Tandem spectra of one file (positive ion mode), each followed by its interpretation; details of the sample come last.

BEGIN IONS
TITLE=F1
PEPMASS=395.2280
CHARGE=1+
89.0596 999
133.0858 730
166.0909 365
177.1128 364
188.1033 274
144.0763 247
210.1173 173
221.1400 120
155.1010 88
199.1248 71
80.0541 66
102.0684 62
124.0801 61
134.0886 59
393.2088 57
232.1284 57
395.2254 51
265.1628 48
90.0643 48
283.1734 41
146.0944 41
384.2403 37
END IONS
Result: Ion formula C18H35O9+; adduct and structure open. This ion alone may not settle the call. RT 188 s.
Peaks:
89.0596: C4H9O2+
177.1128: C8H17O4+
395.2254: C18H35O9+ precursor

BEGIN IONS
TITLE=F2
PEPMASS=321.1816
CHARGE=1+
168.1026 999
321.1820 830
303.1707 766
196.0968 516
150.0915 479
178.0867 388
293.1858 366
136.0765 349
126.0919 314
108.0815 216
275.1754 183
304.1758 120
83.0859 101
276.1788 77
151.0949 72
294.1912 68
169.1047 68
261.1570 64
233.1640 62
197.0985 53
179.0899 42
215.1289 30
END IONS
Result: Ion formula C17H25N2O4+; adduct and structure open. RT 205 s.
Peaks:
83.0859: C6H11+
108.0815: C7H10N+
126.0919: C7H12NO+
136.0765: C8H10NO+
150.0915: C9H12NO+
168.1026: C9H14NO2+
178.0867: C10H12NO2+
196.0968: C10H14NO3+
275.1754: C16H23N2O2+ (CH2O2 lost)
293.1858: C16H25N2O3+ (CO lost)
303.1707: C17H23N2O3+ (H2O lost)
321.1820: C17H25N2O4+ precursor

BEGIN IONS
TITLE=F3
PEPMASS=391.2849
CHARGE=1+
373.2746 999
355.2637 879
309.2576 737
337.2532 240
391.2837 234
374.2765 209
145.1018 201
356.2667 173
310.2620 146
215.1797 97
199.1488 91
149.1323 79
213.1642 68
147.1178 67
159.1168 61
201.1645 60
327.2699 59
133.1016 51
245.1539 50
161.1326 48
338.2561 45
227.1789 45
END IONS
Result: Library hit: 12-Ketolithocholic acid; C24H38O4; [M+H]+; CC(CCC(=O)O)C1CCC2C3CCC4CC(O)CCC4(C)C3CC(=O)C12C. RT 300 s.
Peaks:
145.1018: C11H13+
147.1178: C11H15+
149.1323: C11H17+
159.1168: C12H15+
161.1326: C12H17+
199.1488: C15H19+
201.1645: C15H21+
213.1642: C16H21+
215.1797: C16H23+
227.1789: C17H23+
245.1539: C16H21O2+
309.2576: C23H33+ (CH6O4 lost)
337.2532: C24H33O+ (3 H2O lost)
355.2637: C24H35O2+ (2 H2O lost)
373.2746: C24H37O3+ (H2O lost)
391.2837: C24H39O4+ precursor

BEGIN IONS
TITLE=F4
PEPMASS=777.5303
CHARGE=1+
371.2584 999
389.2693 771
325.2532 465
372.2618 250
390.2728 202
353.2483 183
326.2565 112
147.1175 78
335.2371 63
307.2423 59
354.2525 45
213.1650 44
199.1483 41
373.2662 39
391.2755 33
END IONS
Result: Ion formula C48H73O8+; adduct and structure open. Likely class: Steroids and steroid derivatives. RT 303 s.
Peaks:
147.1175: C11H15+
199.1483: C15H19+
213.1650: C16H21+
307.2423: C23H31+
325.2532: C23H33O+
335.2371: C24H31O+
353.2483: C24H33O2+
371.2584: C24H35O3+
389.2693: C24H37O4+

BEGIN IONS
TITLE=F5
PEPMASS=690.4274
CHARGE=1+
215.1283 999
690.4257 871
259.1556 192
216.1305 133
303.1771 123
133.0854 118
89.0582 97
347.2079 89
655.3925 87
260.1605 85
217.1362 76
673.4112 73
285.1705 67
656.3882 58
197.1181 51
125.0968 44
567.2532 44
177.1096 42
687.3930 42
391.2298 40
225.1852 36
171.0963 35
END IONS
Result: C31H64NO15+; most likely C31H60O15 as [M+NH4]+. No structure assigned. RT 233 s.
Peaks:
125.0968: C8H13O+
197.1181: C11H17O3+
215.1283: C11H19O4+
285.1705: C15H25O5+
347.2079: C17H31O7+
655.3925: C31H59O14+ (H2O + NH3 lost)
656.3882: C30H58NO14+ (CH6O lost)
690.4257: C31H64NO15+ precursor
Chance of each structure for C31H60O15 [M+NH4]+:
O=C(O)CCCCCCCC(=O)OCCOCCOCCOCCOCCOCCOCCOCCOCCOCCOCCO (in silico): 19%
other: 81%

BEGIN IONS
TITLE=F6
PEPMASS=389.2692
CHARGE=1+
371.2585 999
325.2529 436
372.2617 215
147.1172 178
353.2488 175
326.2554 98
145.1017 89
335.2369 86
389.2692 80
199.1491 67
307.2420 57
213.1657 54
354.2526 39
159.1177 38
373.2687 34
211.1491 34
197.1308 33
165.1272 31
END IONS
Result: Ion formula C24H37O4+; adduct and structure open. Likely class: Steroids and steroid derivatives. RT 303 s.
Peaks:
145.1017: C11H13+
147.1172: C11H15+
199.1491: C15H19+
307.2420: C23H31+ (CH6O4 lost)
325.2529: C23H33O+ (CH2O2 + H2O lost)
335.2369: C24H31O+ (3 H2O lost)
353.2488: C24H33O2+ (2 H2O lost)
371.2585: C24H35O3+ (H2O lost)
389.2692: C24H37O4+ precursor

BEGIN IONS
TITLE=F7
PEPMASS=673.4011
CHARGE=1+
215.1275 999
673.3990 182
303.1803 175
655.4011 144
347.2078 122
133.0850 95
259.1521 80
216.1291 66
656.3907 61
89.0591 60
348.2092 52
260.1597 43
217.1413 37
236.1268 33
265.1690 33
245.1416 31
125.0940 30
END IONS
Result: C31H61O15+; most likely C31H60O15 as [M+H]+. No structure assigned. RT 233 s.
Peaks:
89.0591: C4H9O2+
215.1275: C11H19O4+
303.1803: C15H27O6+
347.2078: C17H31O7+
673.3990: C31H61O15+ precursor
Chance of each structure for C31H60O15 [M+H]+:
O=C(O)CCCCCCCC(=O)OCCOCCOCCOCCOCCOCCOCCOCCOCCOCCOCCO (in silico): 22%
other: 78%

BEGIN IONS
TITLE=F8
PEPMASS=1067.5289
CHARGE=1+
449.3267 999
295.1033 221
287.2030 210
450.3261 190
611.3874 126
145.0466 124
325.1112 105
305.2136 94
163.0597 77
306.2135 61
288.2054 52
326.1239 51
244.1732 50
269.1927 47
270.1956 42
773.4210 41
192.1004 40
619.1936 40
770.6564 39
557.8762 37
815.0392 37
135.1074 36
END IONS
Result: C50H83O24+; most likely C50H82O24 as [M+H]+. No structure assigned. Likely class: Steroids and steroid derivatives. RT 263 s.
Peaks:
163.0597: C6H11O5+
295.1033: C11H19O9+
449.3267: C27H45O5+
Chance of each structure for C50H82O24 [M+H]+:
CC1CCC2(OC1)OC1CC3C4CC(O)C5CC(OC6OC(CO)C(OC7OC(CO)C(O)C(OC8OCC(O)C(O)C8O)C7OC7OC(CO)C(O)C(O)C7O)C(O)C6O)C(O)CC5(C)C4CCC3(C)C1C2C: 38%
CC1CCC2(OC1)OC1C(O)C3C4CCC5CC(OC6OC(CO)C(OC7OC(CO)C(O)C(OC8OCC(O)C(O)C8O)C7OC7OC(CO)C(O)C(O)C7O)C(O)C6O)C(O)CC5(C)C4CCC3(C)C1C2C: 15%
CC1CCC2(OC1)OC1CC3C4CC(O)C5CC(OC6OC(CO)C(OC7OC(CO)C(OC8OCC(O)C(O)C8O)C(O)C7OC7OC(CO)C(O)C(O)C7O)C(O)C6O)C(O)CC5(C)C4CCC3(C)C1C2C: 12%
CC1CCC2(OC1)OC1CC3C4CC(O)C5CC(OC6OC(CO)C(OC7OC(CO)C(O)C(OC8OCC(O)C(O)C8OC8OC(CO)C(O)C(O)C8O)C7O)C(O)C6O)C(O)CC5(C)C4CCC3(C)C1C2C: 3%
other: 32%

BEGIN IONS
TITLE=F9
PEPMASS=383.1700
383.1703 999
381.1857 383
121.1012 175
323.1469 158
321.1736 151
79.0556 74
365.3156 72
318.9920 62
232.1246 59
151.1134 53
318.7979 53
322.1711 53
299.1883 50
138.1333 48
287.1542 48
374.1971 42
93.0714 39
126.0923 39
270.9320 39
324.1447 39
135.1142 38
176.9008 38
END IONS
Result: Unknown. RT 270 s.

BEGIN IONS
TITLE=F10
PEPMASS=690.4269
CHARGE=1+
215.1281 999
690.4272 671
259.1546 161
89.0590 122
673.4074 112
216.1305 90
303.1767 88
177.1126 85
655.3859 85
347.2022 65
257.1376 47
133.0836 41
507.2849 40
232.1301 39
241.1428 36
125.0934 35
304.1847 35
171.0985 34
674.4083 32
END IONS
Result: C31H64NO15+; most likely C31H60O15 as [M+NH4]+. No structure assigned. RT 234 s.
Peaks:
89.0590: C4H9O2+
177.1126: C8H17O4+
215.1281: C11H19O4+
259.1546: C13H23O5+
690.4272: C31H64NO15+ precursor
Chance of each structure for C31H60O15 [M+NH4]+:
O=C(O)CCCCCCCC(=O)OCCOCCOCCOCCOCCOCCOCCOCCOCCOCCOCCO (in silico): 19%
other: 81%

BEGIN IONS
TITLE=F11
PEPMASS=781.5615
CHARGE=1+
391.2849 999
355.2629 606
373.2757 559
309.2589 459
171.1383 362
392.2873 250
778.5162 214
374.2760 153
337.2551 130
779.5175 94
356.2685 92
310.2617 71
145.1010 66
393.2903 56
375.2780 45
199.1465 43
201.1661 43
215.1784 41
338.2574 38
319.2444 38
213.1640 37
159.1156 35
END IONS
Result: Ion formula C48H77O8+; adduct and structure open. Likely class: Steroids and steroid derivatives. RT 300 s.
Peaks:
145.1010: C11H13+
171.1383: C10H19O2+
309.2589: C23H33+
355.2629: C24H35O2+
391.2849: C24H39O4+

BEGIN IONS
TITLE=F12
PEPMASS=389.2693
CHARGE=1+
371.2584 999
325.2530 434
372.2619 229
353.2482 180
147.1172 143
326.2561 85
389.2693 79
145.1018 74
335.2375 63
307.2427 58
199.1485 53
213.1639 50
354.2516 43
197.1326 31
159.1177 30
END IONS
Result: Ion formula C24H37O4+; adduct and structure open. Likely class: Steroids and steroid derivatives. RT 304 s.
Peaks:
145.1018: C11H13+
147.1172: C11H15+
199.1485: C15H19+
213.1639: C16H21+
307.2427: C23H31+ (CH6O4 lost)
325.2530: C23H33O+ (CH2O2 + H2O lost)
335.2375: C24H31O+ (3 H2O lost)
353.2482: C24H33O2+ (2 H2O lost)
371.2584: C24H35O3+ (H2O lost)
389.2693: C24H37O4+ precursor

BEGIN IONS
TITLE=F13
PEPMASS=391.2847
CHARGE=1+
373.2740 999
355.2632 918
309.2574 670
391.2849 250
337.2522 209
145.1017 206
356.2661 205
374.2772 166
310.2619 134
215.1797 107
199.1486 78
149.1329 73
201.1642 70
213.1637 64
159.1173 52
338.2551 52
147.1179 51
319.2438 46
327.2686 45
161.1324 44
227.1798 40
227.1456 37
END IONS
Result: Level 2: 12-Ketolithocholic acid | C24H38O4 | [M+H]+ | CC(CCC(=O)O)C1CCC2C3CCC4CC(O)CCC4(C)C3CC(=O)C12C. RT 301 s.
Peaks:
145.1017: C11H13+
149.1329: C11H17+
161.1324: C12H17+
199.1486: C15H19+
201.1642: C15H21+
213.1637: C16H21+
215.1797: C16H23+
227.1798: C17H23+
309.2574: C23H33+ (CH6O4 lost)
327.2686: C23H35O+ (CH2O2 + H2O lost)
337.2522: C24H33O+ (3 H2O lost)
355.2632: C24H35O2+ (2 H2O lost)
373.2740: C24H37O3+ (H2O lost)
391.2849: C24H39O4+ precursor

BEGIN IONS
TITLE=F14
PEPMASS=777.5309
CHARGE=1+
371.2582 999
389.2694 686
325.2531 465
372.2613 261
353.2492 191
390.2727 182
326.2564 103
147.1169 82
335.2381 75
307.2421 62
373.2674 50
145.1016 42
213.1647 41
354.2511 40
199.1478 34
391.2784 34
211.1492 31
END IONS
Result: Ion formula C48H73O8+; adduct and structure open. Likely class: Steroids and steroid derivatives. RT 303 s.
Peaks:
145.1016: C11H13+
147.1169: C11H15+
213.1647: C16H21+
307.2421: C23H31+
325.2531: C23H33O+
335.2381: C24H31O+
353.2492: C24H33O2+
371.2582: C24H35O3+
389.2694: C24H37O4+

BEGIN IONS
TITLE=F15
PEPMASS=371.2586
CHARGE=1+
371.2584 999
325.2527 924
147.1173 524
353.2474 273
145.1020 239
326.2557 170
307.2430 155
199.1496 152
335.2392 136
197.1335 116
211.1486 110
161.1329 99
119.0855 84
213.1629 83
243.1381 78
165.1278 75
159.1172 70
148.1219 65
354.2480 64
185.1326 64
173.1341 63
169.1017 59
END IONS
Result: Ion formula C24H35O3+; adduct and structure open. RT 304 s.
Peaks:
119.0855: C9H11+
145.1020: C11H13+
147.1173: C11H15+
159.1172: C12H15+
161.1329: C12H17+
165.1278: C11H17O+
169.1017: C13H13+
185.1326: C14H17+
197.1335: C15H17+
211.1486: C16H19+
243.1381: C16H19O2+
307.2430: C23H31+ (CH2O2 + H2O lost)
325.2527: C23H33O+ (CH2O2 lost)
353.2474: C24H33O2+ (H2O lost)
371.2584: C24H35O3+ precursor

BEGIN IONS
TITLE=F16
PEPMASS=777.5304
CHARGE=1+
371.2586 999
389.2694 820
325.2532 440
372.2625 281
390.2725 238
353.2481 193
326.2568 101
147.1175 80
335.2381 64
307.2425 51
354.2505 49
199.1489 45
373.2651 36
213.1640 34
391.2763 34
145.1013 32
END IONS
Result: Ion formula C48H73O8+; adduct and structure open. RT 304 s.
Peaks:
147.1175: C11H15+
199.1489: C15H19+
307.2425: C23H31+
325.2532: C23H33O+
335.2381: C24H31O+
353.2481: C24H33O2+
371.2586: C24H35O3+
389.2694: C24H37O4+

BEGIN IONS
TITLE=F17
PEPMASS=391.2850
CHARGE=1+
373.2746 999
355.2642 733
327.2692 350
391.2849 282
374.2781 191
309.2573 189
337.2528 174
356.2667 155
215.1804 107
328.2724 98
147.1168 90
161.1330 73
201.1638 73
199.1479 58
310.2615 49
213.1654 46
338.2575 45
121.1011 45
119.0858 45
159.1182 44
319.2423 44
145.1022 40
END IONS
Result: Formula C24H38O4, ion [M+H]+. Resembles 12-Ketolithocholic acid (C1(C(C)CCC(=O)O)CCC2C3CCC4CC(O)CCC4(C)C3CC(=O)C12C) but not peak for peak; possibly an isomer. (Lipids and lipid-like molecules / Steroids and steroid derivatives). RT 290 s.
Peaks:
119.0858: C9H11+
121.1011: C9H13+
145.1022: C11H13+
147.1168: C11H15+
161.1330: C12H17+
199.1479: C15H19+
201.1638: C15H21+
215.1804: C16H23+
309.2573: C23H33+ (CH6O4 lost)
319.2423: C24H31+ (H8O4 lost)
327.2692: C23H35O+ (CH2O2 + H2O lost)
337.2528: C24H33O+ (3 H2O lost)
355.2642: C24H35O2+ (2 H2O lost)
373.2746: C24H37O3+ (H2O lost)
391.2849: C24H39O4+ precursor

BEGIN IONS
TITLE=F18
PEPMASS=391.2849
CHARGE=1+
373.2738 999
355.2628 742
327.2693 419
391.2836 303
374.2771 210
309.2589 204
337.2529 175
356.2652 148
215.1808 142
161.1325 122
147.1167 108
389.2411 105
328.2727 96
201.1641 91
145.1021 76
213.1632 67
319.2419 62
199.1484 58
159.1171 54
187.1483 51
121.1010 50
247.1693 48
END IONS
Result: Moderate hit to 12-Ketolithocholic acid, CC(CCC(=O)O)C1CCC2C3CCC4CC(O)CCC4(C)C3CC(=O)C12C; C24H38O4 as [M+H]+. The formula is firmer than the structure. Compound class: Lipids and lipid-like molecules > Steroids and steroid derivatives. RT 289 s.
Peaks:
121.1010: C9H13+
145.1021: C11H13+
147.1167: C11H15+
159.1171: C12H15+
161.1325: C12H17+
187.1483: C14H19+
199.1484: C15H19+
201.1641: C15H21+
213.1632: C16H21+
247.1693: C16H23O2+
309.2589: C23H33+ (CH6O4 lost)
319.2419: C24H31+ (H8O4 lost)
327.2693: C23H35O+ (CH2O2 + H2O lost)
337.2529: C24H33O+ (3 H2O lost)
355.2628: C24H35O2+ (2 H2O lost)
373.2738: C24H37O3+ (H2O lost)
391.2836: C24H39O4+ precursor

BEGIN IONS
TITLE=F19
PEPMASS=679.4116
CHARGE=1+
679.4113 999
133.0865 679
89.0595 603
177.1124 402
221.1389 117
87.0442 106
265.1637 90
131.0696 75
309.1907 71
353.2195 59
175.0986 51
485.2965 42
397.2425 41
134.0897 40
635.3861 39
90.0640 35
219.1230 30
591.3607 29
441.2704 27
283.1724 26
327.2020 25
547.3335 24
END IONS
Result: Ion formula C30H63O16+; adduct and structure open. RT 181 s.
Peaks:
87.0442: C4H7O2+
89.0595: C4H9O2+
131.0696: C6H11O3+
177.1124: C8H17O4+
219.1230: C10H19O5+
221.1389: C10H21O5+
309.1907: C14H29O7+
441.2704: C20H41O10+
485.2965: C22H45O11+
591.3607: C26H55O14+ (C4H8O2 lost)
635.3861: C28H59O15+ (C2H4O lost)
679.4113: C30H63O16+ precursor

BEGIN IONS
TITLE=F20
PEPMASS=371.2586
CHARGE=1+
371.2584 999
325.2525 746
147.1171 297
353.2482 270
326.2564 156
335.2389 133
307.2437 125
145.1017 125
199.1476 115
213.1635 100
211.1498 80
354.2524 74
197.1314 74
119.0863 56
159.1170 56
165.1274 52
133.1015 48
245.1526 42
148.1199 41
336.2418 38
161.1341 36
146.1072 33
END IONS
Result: Ion formula C24H35O3+; adduct and structure open. RT 305 s.
Peaks:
119.0863: C9H11+
145.1017: C11H13+
147.1171: C11H15+
159.1170: C12H15+
165.1274: C11H17O+
199.1476: C15H19+
213.1635: C16H21+
325.2525: C23H33O+ (CH2O2 lost)
353.2482: C24H33O2+ (H2O lost)
371.2584: C24H35O3+ precursor
Chance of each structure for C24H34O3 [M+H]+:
CC(CCC(=O)O)C1CCC2C3C=CC4C=CCCC4(C)C3CC(=O)C12C (in silico): 10%
3-Oxo-5beta-chola-8(14),11-dien-24-oic Acid, CC(CCC(=O)O)C1CCC2=C3CCC4CC(=O)CCC4(C)C3C=CC21C: 4%
other: 86%

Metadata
Species: Homo sapiens
Acquired on: maXis
Study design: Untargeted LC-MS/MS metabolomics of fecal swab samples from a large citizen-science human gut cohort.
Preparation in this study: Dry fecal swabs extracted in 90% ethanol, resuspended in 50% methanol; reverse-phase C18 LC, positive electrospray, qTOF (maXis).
Run details: clinical group: healthy; extract: 90% ethanol, resuspended in 50% methanol; material: feces
Study: AmericanGut3K dataset
